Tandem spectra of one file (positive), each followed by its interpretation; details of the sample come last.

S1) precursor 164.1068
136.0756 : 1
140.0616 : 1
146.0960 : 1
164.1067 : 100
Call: Ion formula C10H14NO+; adduct and structure open. (p = 0.99). Retention time: 58 s.

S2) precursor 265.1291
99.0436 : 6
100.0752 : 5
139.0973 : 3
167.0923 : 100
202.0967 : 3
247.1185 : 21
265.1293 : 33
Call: C12H17N4O3+; most likely C12H16N4O3 as [M+H]+. No structure assigned. (p = 0.74). Retention time: 62 s.

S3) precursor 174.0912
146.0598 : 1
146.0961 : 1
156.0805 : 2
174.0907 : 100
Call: C11H12NO+; most likely C11H11NO as [M+H]+. No structure assigned. (p = 0.93). Retention time: 142 s.

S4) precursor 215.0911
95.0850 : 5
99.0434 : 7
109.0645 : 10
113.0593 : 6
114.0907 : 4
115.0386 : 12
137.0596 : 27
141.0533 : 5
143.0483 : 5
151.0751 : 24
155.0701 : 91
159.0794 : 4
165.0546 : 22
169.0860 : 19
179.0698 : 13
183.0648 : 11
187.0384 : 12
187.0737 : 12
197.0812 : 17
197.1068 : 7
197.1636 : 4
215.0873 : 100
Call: C10H15O5+; most likely C10H14O5 as [M+H]+. No structure assigned. (p = 0.82). Retention time: 163 s.

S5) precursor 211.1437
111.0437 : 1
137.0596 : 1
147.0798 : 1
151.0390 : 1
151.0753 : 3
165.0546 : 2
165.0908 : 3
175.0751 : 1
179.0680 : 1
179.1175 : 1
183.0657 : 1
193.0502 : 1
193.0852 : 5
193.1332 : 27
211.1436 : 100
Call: Ion formula C11H19N2O2+; adduct and structure open. (p = 0.99). Retention time: 164 s.

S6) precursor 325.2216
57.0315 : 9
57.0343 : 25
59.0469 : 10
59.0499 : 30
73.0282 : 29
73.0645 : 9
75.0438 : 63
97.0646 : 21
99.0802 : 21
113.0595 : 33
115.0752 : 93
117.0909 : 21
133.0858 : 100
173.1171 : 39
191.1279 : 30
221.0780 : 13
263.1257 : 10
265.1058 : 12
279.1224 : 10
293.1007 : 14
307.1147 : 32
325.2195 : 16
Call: C15H33O7+; most likely C15H32O7 as [M+H]+. No structure assigned. (p = 0.94). Retention time: 237 s.
Ranked candidates for C15H32O7 [M+H]+: CC(O)COCC(COCC(C)OCC(C)O)OCC(C)O, p=0.12; CC(O)COC(C)COCC(O)COC(C)COC(C)CO, p=0.05; something else, p=0.83

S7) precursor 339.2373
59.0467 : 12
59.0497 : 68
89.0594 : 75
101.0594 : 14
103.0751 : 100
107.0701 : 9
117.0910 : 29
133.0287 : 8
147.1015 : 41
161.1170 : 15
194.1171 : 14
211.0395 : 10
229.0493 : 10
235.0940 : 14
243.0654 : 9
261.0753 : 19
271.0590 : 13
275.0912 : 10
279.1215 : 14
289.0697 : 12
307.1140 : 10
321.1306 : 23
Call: C16H35O7+; most likely C16H34O7 as [M+H]+. No structure assigned. Likely class: Organooxygen compounds. (p = 0.93). Retention time: 276 s.

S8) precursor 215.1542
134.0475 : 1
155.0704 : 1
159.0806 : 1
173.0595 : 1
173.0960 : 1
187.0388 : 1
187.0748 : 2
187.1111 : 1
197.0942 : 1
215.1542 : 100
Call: Unknown. Retention time: 277 s.

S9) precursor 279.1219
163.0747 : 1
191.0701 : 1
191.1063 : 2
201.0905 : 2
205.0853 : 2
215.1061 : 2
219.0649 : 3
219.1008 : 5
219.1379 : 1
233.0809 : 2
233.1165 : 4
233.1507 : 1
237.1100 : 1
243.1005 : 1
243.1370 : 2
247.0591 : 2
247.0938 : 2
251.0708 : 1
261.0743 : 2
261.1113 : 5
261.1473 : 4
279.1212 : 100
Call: Best formula C15H18O5 as [M+H]+; not identified further. Retention time: 282 s.

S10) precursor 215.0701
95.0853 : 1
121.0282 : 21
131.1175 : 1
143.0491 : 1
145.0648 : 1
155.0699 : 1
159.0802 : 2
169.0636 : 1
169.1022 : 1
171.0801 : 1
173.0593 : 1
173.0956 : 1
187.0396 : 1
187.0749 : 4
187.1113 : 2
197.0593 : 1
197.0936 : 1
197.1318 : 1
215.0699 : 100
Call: Ion formula C13H11O3+; adduct and structure open. (p = 1.00). Retention time: 289 s.

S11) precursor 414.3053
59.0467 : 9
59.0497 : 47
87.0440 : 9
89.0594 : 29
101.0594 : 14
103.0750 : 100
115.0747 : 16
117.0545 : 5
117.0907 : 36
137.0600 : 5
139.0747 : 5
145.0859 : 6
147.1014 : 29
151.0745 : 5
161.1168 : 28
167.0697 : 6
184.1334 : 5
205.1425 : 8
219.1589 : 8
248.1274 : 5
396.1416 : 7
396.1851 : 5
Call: C19H44NO8+; most likely C19H40O8 as [M+NH4]+. No structure assigned. Likely class: Organooxygen compounds. (p = 0.96). Retention time: 317 s.

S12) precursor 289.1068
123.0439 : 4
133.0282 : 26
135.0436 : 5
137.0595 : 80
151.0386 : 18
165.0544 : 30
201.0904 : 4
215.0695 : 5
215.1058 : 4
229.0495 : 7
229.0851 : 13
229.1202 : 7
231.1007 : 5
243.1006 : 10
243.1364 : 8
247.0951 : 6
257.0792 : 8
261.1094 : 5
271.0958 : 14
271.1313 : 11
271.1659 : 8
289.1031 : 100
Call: No annotation. Retention time: 330 s.

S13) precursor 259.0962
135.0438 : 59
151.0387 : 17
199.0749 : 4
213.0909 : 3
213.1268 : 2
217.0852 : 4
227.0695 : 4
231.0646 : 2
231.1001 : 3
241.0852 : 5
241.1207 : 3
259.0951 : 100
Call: C15H15O4+; most likely C15H14O4 as [M+H]+. No structure assigned. (p = 0.75). Retention time: 346 s.
Ranked candidates for C15H14O4 [M+H]+: Isorhapontigenin, COc1cc(C=Cc2cc(O)cc(O)c2)ccc1O, p=0.08; Rhapontigenin, COc1ccc(C=Cc2cc(O)cc(O)c2)cc1O, p=0.05; something else, p=0.87

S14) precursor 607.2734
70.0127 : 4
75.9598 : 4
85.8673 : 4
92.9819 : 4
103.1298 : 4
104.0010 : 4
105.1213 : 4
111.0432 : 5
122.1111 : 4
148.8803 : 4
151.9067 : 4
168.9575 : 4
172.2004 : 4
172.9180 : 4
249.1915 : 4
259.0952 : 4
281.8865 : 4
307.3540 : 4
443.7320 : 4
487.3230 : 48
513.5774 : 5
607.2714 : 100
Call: No annotation. Retention time: 372 s.

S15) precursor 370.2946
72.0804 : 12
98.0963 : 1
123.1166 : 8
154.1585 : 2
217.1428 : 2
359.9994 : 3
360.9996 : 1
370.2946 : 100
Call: Ion formula C21H40NO4+; adduct and structure open. Likely class: Fatty Acyls. (p = 1.00). Retention time: 404 s.

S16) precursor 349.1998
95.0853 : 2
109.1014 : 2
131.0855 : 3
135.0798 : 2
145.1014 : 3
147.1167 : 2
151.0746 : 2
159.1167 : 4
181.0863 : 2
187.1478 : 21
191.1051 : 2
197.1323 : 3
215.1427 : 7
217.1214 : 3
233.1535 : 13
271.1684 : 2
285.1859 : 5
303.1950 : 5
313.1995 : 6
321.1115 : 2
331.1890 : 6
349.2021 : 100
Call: Ion formula probably C20H29O5+. (p = 0.77). Retention time: 449 s.

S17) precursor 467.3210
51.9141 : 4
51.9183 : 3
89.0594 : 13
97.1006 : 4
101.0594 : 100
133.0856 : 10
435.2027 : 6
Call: C23H47O9+; most likely C23H46O9 as [M+H]+. No structure assigned. (p = 0.92). Retention time: 483 s.
Ranked candidates for C23H46O9 [M+H]+: CC(=O)OC(C)COC(C)COC(C)COC(C)COC(C)COC(C)COC(C)CO (in silico), p=0.10; CC(=O)OCC(C)OCC(C)OCC(C)OCC(C)OCC(C)OCC(C)OCC(C)O (in silico), p=0.04; something else, p=0.86

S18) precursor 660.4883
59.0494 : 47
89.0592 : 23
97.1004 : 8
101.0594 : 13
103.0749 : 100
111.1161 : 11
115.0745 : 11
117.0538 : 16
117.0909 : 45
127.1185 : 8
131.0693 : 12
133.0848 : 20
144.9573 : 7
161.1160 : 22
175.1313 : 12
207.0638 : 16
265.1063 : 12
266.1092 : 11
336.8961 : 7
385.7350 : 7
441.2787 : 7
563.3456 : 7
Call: C32H70NO12+; most likely C32H66O12 as [M+NH4]+. No structure assigned. (p = 0.97). Retention time: 502 s.

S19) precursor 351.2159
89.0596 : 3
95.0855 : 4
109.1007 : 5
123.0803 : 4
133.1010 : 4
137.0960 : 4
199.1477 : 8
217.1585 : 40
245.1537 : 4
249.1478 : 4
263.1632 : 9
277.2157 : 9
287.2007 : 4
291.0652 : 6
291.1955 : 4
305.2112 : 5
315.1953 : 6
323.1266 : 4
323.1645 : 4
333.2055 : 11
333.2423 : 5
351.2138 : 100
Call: C20H31O5+; most likely C20H30O5 as [M+H]+. No structure assigned. (p = 0.94). Retention time: 509 s.

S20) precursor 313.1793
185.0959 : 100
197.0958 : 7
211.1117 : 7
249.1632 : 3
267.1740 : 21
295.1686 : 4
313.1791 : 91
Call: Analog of 1,4a-dimethyl-9-oxo-7-propan-2-yl-3,4,10,10a-tetrahydro-2H-phenanthrene-1-carboxylic acid (CC(C)c1ccc2c(c1)C(=O)CC1C(C)(C(=O)O)CCCC21C); mass difference -2.0157, -H2. That gives C20H24O3 ([M+H]+). The scaffold is a hypothesis. Retention time: 540 s.

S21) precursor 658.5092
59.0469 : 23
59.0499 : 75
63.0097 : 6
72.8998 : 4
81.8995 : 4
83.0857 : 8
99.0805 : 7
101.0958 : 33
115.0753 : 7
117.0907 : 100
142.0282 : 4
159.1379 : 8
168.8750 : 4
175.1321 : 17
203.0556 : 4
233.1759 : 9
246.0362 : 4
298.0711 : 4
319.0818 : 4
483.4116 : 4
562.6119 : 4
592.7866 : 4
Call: C33H72NO11+; most likely C33H68O11 as [M+NH4]+. No structure assigned. Likely class: Organooxygen compounds. (p = 0.94). Retention time: 594 s.
Ranked candidates for C33H68O11 [M+NH4]+: CCCOC(C)COC(C)COC(C)COC(C)COC(C)COC(C)COC(C)COC(C)COC(C)COC(C)CO, p=0.27; CC(O)COC(C)COC(C)COC(C)COC(C)COC(C)COC(C)COC(C)COC(C)COC(C)COC(C)C (in silico), p=0.13; something else, p=0.60

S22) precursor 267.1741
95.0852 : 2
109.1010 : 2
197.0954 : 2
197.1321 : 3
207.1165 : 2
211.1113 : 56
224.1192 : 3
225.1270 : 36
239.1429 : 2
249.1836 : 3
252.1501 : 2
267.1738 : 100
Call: Ion formula C19H23O+; adduct and structure open. (p = 1.00). Retention time: 594 s.

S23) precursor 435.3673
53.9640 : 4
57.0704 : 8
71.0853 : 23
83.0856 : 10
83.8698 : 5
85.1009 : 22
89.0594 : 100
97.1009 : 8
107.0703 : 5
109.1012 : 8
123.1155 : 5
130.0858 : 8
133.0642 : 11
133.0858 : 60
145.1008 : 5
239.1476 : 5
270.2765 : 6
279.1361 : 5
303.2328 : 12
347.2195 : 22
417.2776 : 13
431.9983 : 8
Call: C24H51O6+; most likely C24H50O6 as [M+H]+. No structure assigned. Likely class: Organooxygen compounds. (p = 0.91). Retention time: 643 s.
Ranked candidates for C24H50O6 [M+H]+: CCCCCCCCCCCCCCOCCOCCOCCOCCOCCO, p=0.53; something else, p=0.47

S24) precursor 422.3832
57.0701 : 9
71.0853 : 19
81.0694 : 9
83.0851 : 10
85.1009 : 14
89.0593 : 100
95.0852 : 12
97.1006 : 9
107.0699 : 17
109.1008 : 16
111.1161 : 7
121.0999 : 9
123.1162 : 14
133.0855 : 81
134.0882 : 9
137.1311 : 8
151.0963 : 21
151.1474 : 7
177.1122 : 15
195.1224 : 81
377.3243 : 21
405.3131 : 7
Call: C23H52NO5+; most likely C23H48O5 as [M+NH4]+. No structure assigned. Likely class: Organooxygen compounds. (p = 0.91). Retention time: 654 s.
Ranked candidates for C23H48O5 [M+NH4]+: 2-[2-[2-(2-pentadecoxyethoxy)ethoxy]ethoxy]ethanol, CCCCCCCCCCCCCCCOCCOCCOCCOCCO, p=0.53; something else, p=0.47

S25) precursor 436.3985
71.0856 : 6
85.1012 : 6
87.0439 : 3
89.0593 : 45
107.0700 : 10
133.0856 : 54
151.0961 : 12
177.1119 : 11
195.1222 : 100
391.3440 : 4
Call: C24H54NO5+; most likely C24H50O5 as [M+NH4]+. No structure assigned. Likely class: Organooxygen compounds. (p = 0.95). Retention time: 677 s.
Ranked candidates for C24H50O5 [M+NH4]+: 2-[2-[2-(2-hexadecoxyethoxy)ethoxy]ethoxy]ethanol, CCCCCCCCCCCCCCCCOCCOCCOCCOCCO, p=0.51; something else, p=0.49

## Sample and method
Source given for the study: environmental samples
Instrument: LTQ Orbitrap Elite
Study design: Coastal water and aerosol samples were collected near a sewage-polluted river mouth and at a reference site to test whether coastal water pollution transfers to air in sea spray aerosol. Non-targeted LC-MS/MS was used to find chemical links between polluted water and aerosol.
Material: sea spray aerosol on filter
Project: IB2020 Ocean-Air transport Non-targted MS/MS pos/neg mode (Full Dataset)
